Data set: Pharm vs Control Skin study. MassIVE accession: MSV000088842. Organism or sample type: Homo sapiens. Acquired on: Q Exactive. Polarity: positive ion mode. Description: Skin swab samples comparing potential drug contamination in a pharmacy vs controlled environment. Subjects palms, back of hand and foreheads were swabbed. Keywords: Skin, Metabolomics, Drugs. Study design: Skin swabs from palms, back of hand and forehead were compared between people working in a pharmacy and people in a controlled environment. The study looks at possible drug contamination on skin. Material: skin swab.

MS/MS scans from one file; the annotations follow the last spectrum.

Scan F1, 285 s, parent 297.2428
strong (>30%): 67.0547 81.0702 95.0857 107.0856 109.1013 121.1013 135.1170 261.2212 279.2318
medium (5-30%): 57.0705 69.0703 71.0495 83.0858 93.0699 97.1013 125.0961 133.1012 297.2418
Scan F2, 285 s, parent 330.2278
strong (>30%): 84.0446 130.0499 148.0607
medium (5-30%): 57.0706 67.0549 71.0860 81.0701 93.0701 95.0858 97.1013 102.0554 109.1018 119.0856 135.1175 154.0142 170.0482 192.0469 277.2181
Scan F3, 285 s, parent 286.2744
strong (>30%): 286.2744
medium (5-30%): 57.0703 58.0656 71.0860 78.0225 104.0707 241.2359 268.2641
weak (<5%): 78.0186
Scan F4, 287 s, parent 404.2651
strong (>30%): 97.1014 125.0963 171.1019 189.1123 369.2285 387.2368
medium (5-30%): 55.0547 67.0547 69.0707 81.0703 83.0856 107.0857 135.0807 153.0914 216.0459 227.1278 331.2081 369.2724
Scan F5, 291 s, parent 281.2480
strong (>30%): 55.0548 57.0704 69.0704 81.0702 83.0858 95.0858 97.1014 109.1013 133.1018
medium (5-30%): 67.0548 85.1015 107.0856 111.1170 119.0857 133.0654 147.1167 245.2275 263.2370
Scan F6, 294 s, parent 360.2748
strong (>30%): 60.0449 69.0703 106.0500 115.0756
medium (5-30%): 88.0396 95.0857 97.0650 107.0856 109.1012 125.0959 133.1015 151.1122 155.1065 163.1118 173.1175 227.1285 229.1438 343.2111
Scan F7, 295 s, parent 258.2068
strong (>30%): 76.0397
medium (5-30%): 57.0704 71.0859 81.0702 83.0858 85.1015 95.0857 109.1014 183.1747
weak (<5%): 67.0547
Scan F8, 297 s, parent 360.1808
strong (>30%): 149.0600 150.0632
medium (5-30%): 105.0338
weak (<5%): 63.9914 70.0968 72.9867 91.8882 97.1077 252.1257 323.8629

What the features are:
F1 (297.2428): Ion formula C18H33O3+; adduct and structure open.
Peaks: 297.2418 C18H33O3+ (precursor); 279.2318 C18H31O2+ (loss of H2O); 261.2212 C18H29O+ (loss of 2 H2O); 135.1170 C10H15+ (loss of C8H18O3); 133.1012 C10H13+ (loss of C8H20O3); 125.0961 C8H13O+ (loss of C10H20O2); 121.1013 C9H13+ (loss of C9H20O3); 109.1013 C8H13+ (loss of C10H20O3); 107.0856 C8H11+ (loss of C10H22O3); 97.1013 C7H13+; 95.0857 C7H11+; 93.0699 C7H9+; 83.0858 C6H11+; 81.0702 C6H9+; 71.0495 C4H7O+; 69.0703 C5H9+; 67.0547 C5H7+; 57.0705 C4H9+
F2 (330.2278): Putatively glutamate dodecanoic acid (C17H31NO5, [M+H]+): C(C)CCCCCCCCCC(=O)NC(CCC(=O)O)C(=O)O Chain, branch and double-bond positions are not determined.
Peaks: 148.0607 C5H10NO4+ (loss of C12H22O); 130.0499 C5H8NO3+; 109.1018 C8H13+; 102.0554 C4H8NO2+; 97.1013 C7H13+; 95.0858 C7H11+; 84.0446 C4H6NO+; 81.0701 C6H9+; 71.0860 C5H11+; 67.0549 C5H7+; 57.0706 C4H9+
F3 (286.2744): Ion formula C17H36NO2+; adduct and structure open.
Peaks: 286.2744 C17H36NO2+ (precursor); 268.2641 C17H34NO+ (loss of H2O); 104.0707 C4H10NO2+ (loss of C13H26); 71.0860 C5H11+; 58.0656 C3H8N+; 57.0703 C4H9+
Chance of each structure for C17H35NO2 [M+H]+: CCCCCCCCCCCCCNC(C)(C)C(=O)O: 0.12; carboxymethyl-dimethyl-tridecylazanium, CCCCCCCCCCCCC[N+](C)(C)CC(=O)[O-]: 0.07; something else: 0.81
F4 (404.2651): C20H38NO7+; most likely C20H34O7 as [M+NH4]+. No structure assigned.
Peaks: 369.2285 C20H33O6+ (loss of H2O + NH3); 227.1278 C12H19O4+ (loss of C8H19NO3); 189.1123 C9H17O4+; 171.1019 C9H15O3+; 153.0914 C9H13O2+; 135.0807 C9H11O+; 125.0963 C8H13O+; 107.0857 C8H11+; 97.1014 C7H13+; 83.0856 C6H11+; 81.0703 C6H9+; 69.0707 C5H9+; 67.0547 C5H7+; 55.0547 C4H7+
F5 (281.2480): Ion formula C18H33O2+; adduct and structure open. Likely class: Fatty Acyls.
Peaks: 263.2370 C18H31O+ (loss of H2O); 245.2275 C18H29+ (loss of 2 H2O); 147.1167 C11H15+ (loss of C7H18O2); 133.1018 C10H13+ (loss of C8H20O2); 119.0857 C9H11+ (loss of C9H22O2); 111.1170 C8H15+ (loss of C10H18O2); 109.1013 C8H13+ (loss of C10H20O2); 107.0856 C8H11+ (loss of C10H22O2); 97.1014 C7H13+ (loss of C11H20O2); 95.0858 C7H11+ (loss of C11H22O2); 85.1015 C6H13+ (loss of C12H20O2); 83.0858 C6H11+ (loss of C12H22O2); 81.0702 C6H9+; 69.0704 C5H9+; 67.0548 C5H7+; 57.0704 C4H9+; 55.0548 C4H7+
F6 (360.2748): C19H38NO5+; most likely C19H37NO5 as [M+H]+. No structure assigned. Likely class: Carboxylic acids and derivatives.
Peaks: 229.1438 C12H21O4+ (loss of C7H17NO); 173.1175 C9H17O3+ (loss of C10H21NO2); 163.1118 C11H15O+ (loss of C8H23NO4); 155.1065 C9H15O2+; 151.1122 C10H15O+; 133.1015 C10H13+; 125.0959 C8H13O+; 115.0756 C6H11O2+; 109.1012 C8H13+; 107.0856 C8H11+; 106.0500 C3H8NO3+; 97.0650 C6H9O+; 95.0857 C7H11+; 88.0396 C3H6NO2+; 69.0703 C5H9+; 60.0449 C2H6NO+
F7 (258.2068): N-Lauroylglycine, C14H27NO3, [M+H]+, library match (level 2). SMILES CCCCCCCCCCCC(=O)NCC(=O)O The spectrum does not place double bonds or branches.
Peaks: 109.1014 C8H13+ (loss of C6H15NO3); 95.0857 C7H11+ (loss of C7H17NO3); 85.1015 C6H13+ (loss of C8H15NO3); 83.0858 C6H11+ (loss of C8H17NO3); 81.0702 C6H9+ (loss of C8H19NO3); 76.0397 C2H6NO2+ (loss of C12H22O); 71.0859 C5H11+ (loss of C9H17NO3); 67.0547 C5H7+ (loss of C9H21NO3); 57.0704 C4H9+
F8 (360.1808): No confident match or formula.
